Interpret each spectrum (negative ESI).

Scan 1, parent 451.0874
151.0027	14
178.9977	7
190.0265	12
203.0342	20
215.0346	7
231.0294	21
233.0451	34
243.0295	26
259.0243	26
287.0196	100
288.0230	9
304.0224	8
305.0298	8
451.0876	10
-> C20H19O12-; most likely C20H20O12 as [M-H]-. No structure assigned. Confidence 0.98. Energy setting: 27.5.
Peaks:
190.0265: C10H6O4-•
203.0342: C11H7O4-
215.0346: C12H7O4-
231.0294: C12H7O5-
233.0451: C12H9O5-
243.0295: C13H7O5-
259.0243: C13H7O6- (C7H12O6 lost)
305.0298: C14H9O8- (C6H10O4 lost)
451.0876: precursor

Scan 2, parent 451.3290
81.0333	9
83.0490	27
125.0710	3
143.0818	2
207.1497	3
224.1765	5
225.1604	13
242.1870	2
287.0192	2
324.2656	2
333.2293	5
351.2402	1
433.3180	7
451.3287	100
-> Composition C24H43N4O4-; not identified further. Likely class: Lactams. Confidence 0.98. Energy setting: 27.5.
Peaks:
81.0333: C3H3N3-•
143.0818: C6H11N2O2-
207.1497: C12H19N2O-
224.1765: C12H22N3O-
225.1604: C12H21N2O2-
242.1870: C12H24N3O2-
324.2656: C18H34N3O2- (C6H9NO2 lost)
333.2293: C18H29N4O2- (C6H14O2 lost)
351.2402: C18H31N4O3- (C6H12O lost)
433.3180: C24H41N4O3- (H2O lost)
451.3287: precursor

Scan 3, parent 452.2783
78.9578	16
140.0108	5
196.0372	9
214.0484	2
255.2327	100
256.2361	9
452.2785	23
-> LPE 16:0, C21H44NO7P, [M-H]-; lysophosphatidylethanolamine by its class-specific fragments. Branching and the place of the chain on the backbone are not determined. Energy setting: 27.5.
Peaks:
196.0372: C5H11NO5P-
255.2327: C16H31O2- (C5H12NO5P lost)
452.2785: precursor

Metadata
Organism listed for the study: Morella rubra
Mass spectrometer: Q Exactive
Dataset: Reference metabolome of Morella rubra, several tissues, redundant spectra removed
